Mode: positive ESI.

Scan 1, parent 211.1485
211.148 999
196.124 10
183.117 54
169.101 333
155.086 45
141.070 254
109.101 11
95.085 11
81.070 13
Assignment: Ion formula C16H19+; adduct and structure open. RT = 684 s.
Peak formulas, by exact mass: 211.148 C16H19+ precursor; 183.117 C14H15+; 169.101 C13H13+; 155.086 C12H11+; 141.070 C11H9+

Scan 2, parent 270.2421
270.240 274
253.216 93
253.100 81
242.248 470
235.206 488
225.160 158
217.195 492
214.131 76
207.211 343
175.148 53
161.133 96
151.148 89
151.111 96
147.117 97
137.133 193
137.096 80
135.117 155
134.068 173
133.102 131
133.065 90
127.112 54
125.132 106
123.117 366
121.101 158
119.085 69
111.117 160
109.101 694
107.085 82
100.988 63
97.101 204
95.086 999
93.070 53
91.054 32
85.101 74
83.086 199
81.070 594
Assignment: Ion formula C16H32NO2+; adduct and structure open. RT = 687 s.
Peak formulas, by exact mass: 253.216 C16H29O2+; 242.248 C15H32NO+; 235.206 C16H27O+; 217.195 C16H25+; 207.211 C15H27+; 175.148 C13H19+; 151.148 C11H19+; 147.117 C11H15+; 137.133 C10H17+; 137.096 C9H13O+; 135.117 C10H15+; 133.102 C10H13+; 127.112 C8H15O+; 125.132 C9H17+; 123.117 C9H15+; 121.101 C9H13+; 119.085 C9H11+; 111.117 C8H15+; 109.101 C8H13+; 107.085 C8H11+; 97.101 C7H13+; 95.086 C7H11+; 93.070 C7H9+; 85.101 C6H13+; 83.086 C6H11+; 81.070 C6H9+

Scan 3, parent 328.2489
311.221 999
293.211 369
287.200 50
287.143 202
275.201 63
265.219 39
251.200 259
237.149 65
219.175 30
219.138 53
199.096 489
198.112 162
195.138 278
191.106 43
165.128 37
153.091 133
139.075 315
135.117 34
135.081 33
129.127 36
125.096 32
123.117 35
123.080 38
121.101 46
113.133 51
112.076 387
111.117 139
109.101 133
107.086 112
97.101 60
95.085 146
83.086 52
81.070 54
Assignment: Best ion formula, uncertain: C18H34NO4+. RT = 688 s.
Peak formulas, by exact mass: 311.221 C18H31O4+; 293.211 C18H29O3+; 275.201 C18H27O2+; 251.200 C16H27O2+; 199.096 C10H15O4+; 198.112 C10H16NO3+; 195.138 C12H19O2+; 153.091 C9H13O2+; 139.075 C8H11O2+; 121.101 C9H13+; 113.133 C8H17+; 111.117 C8H15+; 109.101 C8H13+; 107.086 C8H11+; 97.101 C7H13+; 95.085 C7H11+; 83.086 C6H11+; 81.070 C6H9+

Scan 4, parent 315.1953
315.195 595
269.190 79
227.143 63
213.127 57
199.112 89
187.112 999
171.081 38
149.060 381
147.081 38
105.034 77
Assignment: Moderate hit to 1,4a-dimethyl-9-oxo-7-propan-2-yl-3,4,10,10a-tetrahydro-2H-phenanthrene-1-carboxylic acid, OC(=O)C1(C)CCCC2(C)c3ccc(C(C)C)cc3C(=O)CC12; C20H26O3 as [M+H]+. The formula is firmer than the structure. Compound class: Prenol lipids. RT = 689 s.
Peak formulas, by exact mass: 315.195 C20H27O3+ precursor; 269.190 C19H25O+; 227.143 C16H19O+; 213.127 C15H17O+; 199.112 C14H15O+; 187.112 C13H15O+; 171.081 C12H11O+; 147.081 C10H11O+

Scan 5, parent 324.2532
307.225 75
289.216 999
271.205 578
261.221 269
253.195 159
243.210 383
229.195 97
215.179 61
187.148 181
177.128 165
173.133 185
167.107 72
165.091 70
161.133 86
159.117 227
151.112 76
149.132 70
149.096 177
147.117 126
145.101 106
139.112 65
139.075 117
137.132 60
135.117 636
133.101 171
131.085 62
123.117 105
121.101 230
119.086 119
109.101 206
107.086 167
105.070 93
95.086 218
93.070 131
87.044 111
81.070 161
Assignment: Ion C19H34NO3+, likely [M+NH4]+ of C19H30O3; structure open. RT = 690 s.
Peak formulas, by exact mass: 307.225 C19H31O3+; 289.216 C19H29O2+; 271.205 C19H27O+; 261.221 C18H29O+; 253.195 C19H25+; 243.210 C18H27+; 229.195 C17H25+; 215.179 C16H23+; 177.128 C12H17O+; 173.133 C13H17+; 167.107 C10H15O2+; 165.091 C10H13O2+; 161.133 C12H17+; 159.117 C12H15+; 151.112 C10H15O+; 149.132 C11H17+; 149.096 C10H13O+; 147.117 C11H15+; 145.101 C11H13+; 139.112 C9H15O+; 139.075 C8H11O2+; 137.132 C10H17+; 135.117 C10H15+; 133.101 C10H13+; 131.085 C10H11+; 123.117 C9H15+; 121.101 C9H13+; 119.086 C9H11+; 109.101 C8H13+; 107.086 C8H11+; 105.070 C8H9+; 95.086 C7H11+; 93.070 C7H9+; 87.044 C4H7O2+; 81.070 C6H9+

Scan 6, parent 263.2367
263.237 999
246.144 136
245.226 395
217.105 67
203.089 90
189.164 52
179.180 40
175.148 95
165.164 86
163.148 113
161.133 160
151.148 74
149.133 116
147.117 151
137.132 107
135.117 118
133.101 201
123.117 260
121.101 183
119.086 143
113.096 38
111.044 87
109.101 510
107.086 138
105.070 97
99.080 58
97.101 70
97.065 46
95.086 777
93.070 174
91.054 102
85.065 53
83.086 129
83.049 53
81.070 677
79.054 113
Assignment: Ion formula C18H31O+; adduct and structure open. Class: Fatty Acyls. RT = 690 s.
Peak formulas, by exact mass: 263.237 C18H31O+ precursor; 245.226 C18H29+; 189.164 C14H21+; 179.180 C13H23+; 175.148 C13H19+; 165.164 C12H21+; 163.148 C12H19+; 161.133 C12H17+; 151.148 C11H19+; 149.133 C11H17+; 147.117 C11H15+; 137.132 C10H17+; 135.117 C10H15+; 133.101 C10H13+; 123.117 C9H15+; 121.101 C9H13+; 119.086 C9H11+; 113.096 C7H13O+; 109.101 C8H13+; 107.086 C8H11+; 105.070 C8H9+; 99.080 C6H11O+; 97.101 C7H13+; 97.065 C6H9O+; 95.086 C7H11+; 93.070 C7H9+; 91.054 C7H7+; 85.065 C5H9O+; 83.086 C6H11+; 83.049 C5H7O+; 81.070 C6H9+; 79.054 C6H7+

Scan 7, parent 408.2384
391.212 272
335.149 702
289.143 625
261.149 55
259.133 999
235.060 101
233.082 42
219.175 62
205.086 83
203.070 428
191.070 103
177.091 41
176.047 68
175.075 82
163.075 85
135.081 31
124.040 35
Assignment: Ion C22H34NO6+, likely [M+NH4]+ of C22H30O6; structure open. RT = 690 s.
Peak formulas, by exact mass: 391.212 C22H31O6+; 335.149 C18H23O6+; 289.143 C17H21O4+; 261.149 C16H21O3+; 259.133 C16H19O3+; 235.060 C12H11O5+; 233.082 C13H13O4+; 219.175 C15H23O+; 205.086 C12H13O3+; 203.070 C12H11O3+; 191.070 C11H11O3+; 177.091 C11H13O2+; 175.075 C11H11O2+; 163.075 C10H11O2+

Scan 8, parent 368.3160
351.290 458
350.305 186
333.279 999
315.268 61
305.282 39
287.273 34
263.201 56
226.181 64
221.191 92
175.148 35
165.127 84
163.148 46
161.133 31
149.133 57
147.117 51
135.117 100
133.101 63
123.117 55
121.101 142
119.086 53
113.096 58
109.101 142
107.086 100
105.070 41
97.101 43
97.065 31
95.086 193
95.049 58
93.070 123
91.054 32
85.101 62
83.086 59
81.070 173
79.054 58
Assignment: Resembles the [M+NH4]+ spectrum of 5-(1,2,4a,5-tetramethyl-7-oxo-3,4,8,8a-tetrahydro-2H-naphthalen-1-yl)-3-methylpentanoic acid (CC1=CC(=O)CC2C1(C)CCC(C)C2(C)CCC(C)CC(=O)O, m/z 338.2690); the precursor differs by +C2H6. Likely C22H38O3, observed as [M+NH4]+. Treat the relationship as a lead only. RT = 691 s.
Peak formulas, by exact mass: 351.290 C22H39O3+; 333.279 C22H37O2+; 315.268 C22H35O+; 305.282 C21H37O+; 287.273 C21H35+; 221.191 C15H25O+; 175.148 C13H19+; 165.127 C11H17O+; 163.148 C12H19+; 161.133 C12H17+; 149.133 C11H17+; 147.117 C11H15+; 135.117 C10H15+; 133.101 C10H13+; 123.117 C9H15+; 121.101 C9H13+; 119.086 C9H11+; 113.096 C7H13O+; 109.101 C8H13+; 107.086 C8H11+; 105.070 C8H9+; 97.101 C7H13+; 95.086 C7H11+; 93.070 C7H9+; 91.054 C7H7+; 85.101 C6H13+; 83.086 C6H11+; 81.070 C6H9+; 79.054 C6H7+

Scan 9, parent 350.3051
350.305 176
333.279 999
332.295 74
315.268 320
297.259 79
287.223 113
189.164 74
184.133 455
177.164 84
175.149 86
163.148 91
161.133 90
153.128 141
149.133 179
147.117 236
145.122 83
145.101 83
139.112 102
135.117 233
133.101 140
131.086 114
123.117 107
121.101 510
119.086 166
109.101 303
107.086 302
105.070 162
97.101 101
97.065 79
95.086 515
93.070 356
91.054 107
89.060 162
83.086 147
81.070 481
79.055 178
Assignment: Ion formula C22H40NO2+; adduct and structure open. RT = 692 s.
Peak formulas, by exact mass: 350.305 C22H40NO2+ precursor; 333.279 C22H37O2+; 332.295 C22H38NO+; 315.268 C22H35O+; 297.259 C22H33+; 189.164 C14H21+; 184.133 C10H18NO2+; 177.164 C13H21+; 175.149 C13H19+; 163.148 C12H19+; 161.133 C12H17+; 153.128 C10H17O+; 149.133 C11H17+; 147.117 C11H15+; 145.122 C8H17O2+; 145.101 C11H13+; 139.112 C9H15O+; 135.117 C10H15+; 133.101 C10H13+; 131.086 C10H11+; 123.117 C9H15+; 121.101 C9H13+; 119.086 C9H11+; 109.101 C8H13+; 107.086 C8H11+; 105.070 C8H9+; 97.101 C7H13+; 97.065 C6H9O+; 95.086 C7H11+; 93.070 C7H9+; 91.054 C7H7+; 83.086 C6H11+; 81.070 C6H9+; 79.055 C6H7+

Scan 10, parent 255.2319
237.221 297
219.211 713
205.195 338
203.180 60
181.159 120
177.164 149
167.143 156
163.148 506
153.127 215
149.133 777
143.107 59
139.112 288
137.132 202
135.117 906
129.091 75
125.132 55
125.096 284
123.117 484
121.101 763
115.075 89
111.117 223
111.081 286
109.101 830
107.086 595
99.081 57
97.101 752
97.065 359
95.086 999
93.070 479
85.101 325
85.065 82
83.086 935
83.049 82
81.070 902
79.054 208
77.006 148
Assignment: Ion formula C16H31O2+; adduct and structure open. Class: Fatty Acyls. RT = 693 s.
Peak formulas, by exact mass: 237.221 C16H29O+; 219.211 C16H27+; 205.195 C15H25+; 203.180 C15H23+; 181.159 C12H21O+; 177.164 C13H21+; 167.143 C11H19O+; 153.127 C10H17O+; 143.107 C8H15O2+; 139.112 C9H15O+; 137.132 C10H17+; 135.117 C10H15+; 129.091 C7H13O2+; 125.132 C9H17+; 125.096 C8H13O+; 123.117 C9H15+; 121.101 C9H13+; 115.075 C6H11O2+; 111.117 C8H15+; 111.081 C7H11O+; 109.101 C8H13+; 107.086 C8H11+; 99.081 C6H11O+; 97.101 C7H13+; 97.065 C6H9O+; 95.086 C7H11+; 93.070 C7H9+; 85.101 C6H13+; 85.065 C5H9O+; 83.086 C6H11+; 83.049 C5H7O+; 81.070 C6H9+; 79.054 C6H7+

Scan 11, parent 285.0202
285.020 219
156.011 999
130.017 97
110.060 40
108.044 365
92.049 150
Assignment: C10H9ClN4O2S, seen as [M+H]+. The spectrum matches Sulfachloropyridazine, Nc1ccc(S(=O)(=O)Nc2ccc(Cl)nn2)cc1 (MSI level 2). A positional isomer or stereoisomer could give the same spectrum. Compound class: Benzenoids / Benzene and substituted derivatives. RT = 693 s.
Peak formulas, by exact mass: 285.020 C10H10ClN4O2S+ precursor; 156.011 C6H6NO2S+ (piece *S(=O)(=O)c1ccc(N)cc1); 130.017 C4H5ClN3+ (piece *Nc1ccc(Cl)nn1); 110.060 C6H8NO+; 108.044 C6H6NO+; 92.049 C6H6N+ (piece *c1ccc(N)cc1)

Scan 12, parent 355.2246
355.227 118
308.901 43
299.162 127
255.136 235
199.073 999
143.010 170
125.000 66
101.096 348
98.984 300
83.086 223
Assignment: Ion C16H36O6P+, likely [M+H]+ of C16H35O6P; structure open. Class: Organic phosphoric acids and derivatives. RT = 694 s.
Structure candidates for C16H35O6P [M+H]+, most likely first: CCCCOCCOP(=O)(OCCCC)OCCOCCCC (in silico) 0.22; other 0.78
Peak formulas, by exact mass: 355.227 C16H36O6P+ precursor; 299.162 C12H28O6P+; 255.136 C10H24O5P+; 199.073 C6H16O5P+; 143.010 C2H8O5P+; 125.000 C2H6O4P+; 101.096 C6H13O+; 98.984 H4O4P+; 83.086 C6H11+

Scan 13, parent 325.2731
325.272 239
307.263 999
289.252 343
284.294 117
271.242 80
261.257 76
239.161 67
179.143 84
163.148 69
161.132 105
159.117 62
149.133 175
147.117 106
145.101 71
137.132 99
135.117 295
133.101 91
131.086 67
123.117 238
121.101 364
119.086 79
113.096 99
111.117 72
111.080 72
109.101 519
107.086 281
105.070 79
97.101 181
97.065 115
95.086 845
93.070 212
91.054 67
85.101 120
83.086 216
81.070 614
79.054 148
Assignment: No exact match. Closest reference: FA 20:2 ([M+H]+ 309.2788), shifted by +15.9949 (+O). That gives C20H36O3 ([M+H]+). Most simply an extra oxygen (hydroxylated or oxidized form), position undetermined. The scaffold is a hypothesis. RT = 694 s.
Peak formulas, by exact mass: 325.272 C20H37O3+ precursor; 307.263 C20H35O2+; 289.252 C20H33O+; 179.143 C12H19O+; 163.148 C12H19+; 161.132 C12H17+; 149.133 C11H17+; 147.117 C11H15+; 137.132 C10H17+; 135.117 C10H15+; 133.101 C10H13+; 123.117 C9H15+; 121.101 C9H13+; 119.086 C9H11+; 113.096 C7H13O+; 111.117 C8H15+; 111.080 C7H11O+; 109.101 C8H13+; 107.086 C8H11+; 105.070 C8H9+; 97.101 C7H13+; 97.065 C6H9O+; 95.086 C7H11+; 93.070 C7H9+; 91.054 C7H7+; 85.101 C6H13+; 83.086 C6H11+; 81.070 C6H9+; 79.054 C6H7+

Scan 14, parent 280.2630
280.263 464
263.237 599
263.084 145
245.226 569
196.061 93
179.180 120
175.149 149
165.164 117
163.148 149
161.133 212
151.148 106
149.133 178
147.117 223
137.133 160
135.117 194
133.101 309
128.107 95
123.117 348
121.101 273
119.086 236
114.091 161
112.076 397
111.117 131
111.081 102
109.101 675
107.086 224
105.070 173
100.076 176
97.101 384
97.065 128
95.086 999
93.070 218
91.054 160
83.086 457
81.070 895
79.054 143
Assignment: Ion formula C18H34NO+; adduct and structure open. RT = 697 s.
Peak formulas, by exact mass: 280.263 C18H34NO+ precursor; 263.237 C18H31O+; 245.226 C18H29+; 179.180 C13H23+; 165.164 C12H21+; 163.148 C12H19+; 151.148 C11H19+; 149.133 C11H17+; 147.117 C11H15+; 137.133 C10H17+; 135.117 C10H15+; 133.101 C10H13+; 128.107 C7H14NO+; 123.117 C9H15+; 121.101 C9H13+; 119.086 C9H11+; 114.091 C6H12NO+; 112.076 C6H10NO+; 111.117 C8H15+; 111.081 C7H11O+; 109.101 C8H13+; 107.086 C8H11+; 105.070 C8H9+; 100.076 C5H10NO+; 97.101 C7H13+; 97.065 C6H9O+; 95.086 C7H11+; 93.070 C7H9+; 91.054 C7H7+; 83.086 C6H11+; 81.070 C6H9+; 79.054 C6H7+

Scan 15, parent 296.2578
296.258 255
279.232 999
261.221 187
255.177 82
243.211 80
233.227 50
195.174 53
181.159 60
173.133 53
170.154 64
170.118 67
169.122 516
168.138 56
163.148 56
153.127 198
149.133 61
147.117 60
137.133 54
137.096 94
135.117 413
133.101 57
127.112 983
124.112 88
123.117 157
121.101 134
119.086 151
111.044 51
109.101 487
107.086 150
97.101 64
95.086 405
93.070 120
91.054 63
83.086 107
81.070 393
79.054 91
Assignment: Ion formula C18H34NO2+; adduct and structure open. RT = 697 s.
Peak formulas, by exact mass: 296.258 C18H34NO2+ precursor; 279.232 C18H31O2+; 261.221 C18H29O+; 243.211 C18H27+; 233.227 C17H29+; 195.174 C13H23O+; 181.159 C12H21O+; 170.154 C10H20NO+; 170.118 C9H16NO2+; 169.122 C10H17O2+; 168.138 C10H18NO+; 163.148 C12H19+; 153.127 C10H17O+; 149.133 C11H17+; 147.117 C11H15+; 137.133 C10H17+; 137.096 C9H13O+; 135.117 C10H15+; 133.101 C10H13+; 127.112 C8H15O+; 124.112 C8H14N+; 123.117 C9H15+; 121.101 C9H13+; 119.086 C9H11+; 111.044 C6H7O2+; 109.101 C8H13+; 107.086 C8H11+; 97.101 C7H13+; 95.086 C7H11+; 93.070 C7H9+; 91.054 C7H7+; 83.086 C6H11+; 81.070 C6H9+; 79.054 C6H7+

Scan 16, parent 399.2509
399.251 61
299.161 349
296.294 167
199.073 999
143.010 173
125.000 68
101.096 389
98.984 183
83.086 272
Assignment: [M+H]+ of C18H39O7P. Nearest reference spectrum Tri(butoxyethyl)phosphate, P(=O)(OCCOCCCC)(OCCOCCCC)OCCOCCCC; the fit is partial, so an isomer is as likely. Belongs to Organic acids and derivatives > Organic phosphoric acids and derivatives. RT = 698 s.
Peak formulas, by exact mass: 399.251 C18H40O7P+ precursor; 299.161 C12H28O6P+; 199.073 C6H16O5P+; 143.010 C2H8O5P+; 125.000 C2H6O4P+; 101.096 C6H13O+; 98.984 H4O4P+; 83.086 C6H11+

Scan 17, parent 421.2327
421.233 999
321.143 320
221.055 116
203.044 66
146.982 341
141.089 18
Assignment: Ion C18H39NaO7P+, likely [M+Na]+ of C18H39O7P; structure open. Class: Organic phosphoric acids and derivatives. RT = 698 s.
Structure candidates for C18H39O7P [M+Na]+, most likely first: Tri(butoxyethyl)phosphate, CCCCOCCOP(=O)(OCCOCCCC)OCCOCCCC 0.17; other 0.83
Peak formulas, by exact mass: 421.233 C18H39NaO7P+ precursor; 321.143 C12H27NaO6P+; 221.055 C6H15NaO5P+; 203.044 C6H13NaO4P+; 146.982 C2H5NaO4P+; 141.089 C6H14NaO2+

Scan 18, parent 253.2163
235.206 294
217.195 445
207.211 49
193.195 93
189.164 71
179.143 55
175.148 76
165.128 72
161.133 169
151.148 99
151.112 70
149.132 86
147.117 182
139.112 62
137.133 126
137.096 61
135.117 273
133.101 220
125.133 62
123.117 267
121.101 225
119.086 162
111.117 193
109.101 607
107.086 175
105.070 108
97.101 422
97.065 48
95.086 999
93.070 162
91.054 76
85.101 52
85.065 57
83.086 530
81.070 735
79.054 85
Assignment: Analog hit: FA 20:2 | [M+H]+ | delta -56.0626 | -C4H8. Formula C16H28O2, [M+H]+. Suggests C4H8 fewer (shorter chain). The link is tentative. RT = 699 s.
Peak formulas, by exact mass: 235.206 C16H27O+; 217.195 C16H25+; 189.164 C14H21+; 175.148 C13H19+; 151.148 C11H19+; 151.112 C10H15O+; 149.132 C11H17+; 137.133 C10H17+; 137.096 C9H13O+; 135.117 C10H15+; 133.101 C10H13+; 123.117 C9H15+; 121.101 C9H13+; 119.086 C9H11+; 111.117 C8H15+; 109.101 C8H13+; 107.086 C8H11+; 105.070 C8H9+; 97.101 C7H13+; 97.065 C6H9O+; 95.086 C7H11+; 93.070 C7H9+; 91.054 C7H7+; 85.101 C6H13+; 85.065 C5H9O+; 83.086 C6H11+; 81.070 C6H9+; 79.054 C6H7+
